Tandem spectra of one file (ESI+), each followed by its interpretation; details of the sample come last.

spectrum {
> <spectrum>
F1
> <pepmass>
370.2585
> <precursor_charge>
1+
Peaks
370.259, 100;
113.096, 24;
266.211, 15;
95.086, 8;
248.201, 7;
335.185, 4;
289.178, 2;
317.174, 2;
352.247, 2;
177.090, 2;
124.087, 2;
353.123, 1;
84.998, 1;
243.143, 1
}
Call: Composition C20H36NO5+; not identified further. Estimated probability 0.94. tR 8.1 min.
Peaks: 95.086 C7H11+; 113.096 C7H13O+; 248.201 C16H26NO+ loss of C4H10O4; 370.259 precursor

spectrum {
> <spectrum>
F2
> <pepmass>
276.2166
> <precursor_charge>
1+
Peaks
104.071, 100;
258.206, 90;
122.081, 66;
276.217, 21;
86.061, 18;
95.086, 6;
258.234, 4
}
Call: Ion C14H30NO4+, likely [M+H]+ of C14H29NO4; structure open. Estimated probability 0.99. tR 8.2 min.
Structure candidates for C14H29NO4 [M+H]+, most likely first: N-[1,3-dihydroxy-2-(hydroxymethyl)propan-2-yl]decanamide, CCCCCCCCCC(=O)NC(CO)(CO)CO 0.15; CCCCCCCCCC(=O)OCC(N)(CO)CO (in silico) 0.08; [bis(2-hydroxyethyl)amino] decanoate, CCCCCCCCCC(=O)ON(CCO)CCO 0.05; not listed 0.72
Peaks: 86.061 C4H8NO+ loss of C10H22O3; 95.086 C7H11+ loss of C7H19NO4; 104.071 C4H10NO2+ loss of C10H20O2; 122.081 C4H12NO3+ loss of C10H18O; 258.206 C14H28NO3+ loss of H2O; 276.217 precursor

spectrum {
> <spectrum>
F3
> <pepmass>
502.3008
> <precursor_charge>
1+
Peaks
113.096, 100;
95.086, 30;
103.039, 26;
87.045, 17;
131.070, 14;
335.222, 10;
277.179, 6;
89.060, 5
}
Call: Ion C25H44NO9+, likely [M+NH4]+ of C25H40O9; structure open. Estimated probability 0.71. tR 8.3 min.
Peaks: 87.045 C4H7O2+; 89.060 C4H9O2+; 95.086 C7H11+; 103.039 C4H7O3+; 113.096 C7H13O+; 131.070 C6H11O3+; 335.222 C20H31O4+ loss of C5H13NO5

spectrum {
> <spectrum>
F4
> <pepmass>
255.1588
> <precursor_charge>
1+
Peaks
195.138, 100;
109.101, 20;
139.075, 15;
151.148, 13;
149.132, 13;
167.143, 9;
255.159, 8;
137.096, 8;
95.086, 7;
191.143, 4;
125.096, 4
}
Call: Composition C14H23O4+; not identified further. Estimated probability 0.99. tR 8.3 min.
Peaks: 95.086 C7H11+ loss of C7H12O4; 109.101 C8H13+ loss of C6H10O4; 125.096 C8H13O+ loss of C6H10O3; 137.096 C9H13O+ loss of C5H10O3; 139.075 C8H11O2+ loss of C6H12O2; 149.132 C11H17+ loss of C3H6O4; 151.148 C11H19+ loss of C3H4O4; 167.143 C11H19O+ loss of C3H4O3; 191.143 C13H19O+ loss of CH2O2 + H2O; 195.138 C12H19O2+ loss of C2H4O2; 255.159 precursor

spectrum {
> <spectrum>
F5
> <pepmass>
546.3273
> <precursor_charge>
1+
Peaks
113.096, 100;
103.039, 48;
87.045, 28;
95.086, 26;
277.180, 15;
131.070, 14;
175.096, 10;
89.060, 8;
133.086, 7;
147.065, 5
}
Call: Ion C27H48NO10+, likely [M+NH4]+ of C27H44O10; structure open. Estimated probability 0.94. tR 8.4 min.
Peaks: 87.045 C4H7O2+; 89.060 C4H9O2+; 95.086 C7H11+; 103.039 C4H7O3+; 113.096 C7H13O+; 131.070 C6H11O3+; 147.065 C6H11O4+; 175.096 C8H15O4+; 277.180 C17H25O3+

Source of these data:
Source given for the study: environmental samples
Acquired on: Q Exactive
Preparation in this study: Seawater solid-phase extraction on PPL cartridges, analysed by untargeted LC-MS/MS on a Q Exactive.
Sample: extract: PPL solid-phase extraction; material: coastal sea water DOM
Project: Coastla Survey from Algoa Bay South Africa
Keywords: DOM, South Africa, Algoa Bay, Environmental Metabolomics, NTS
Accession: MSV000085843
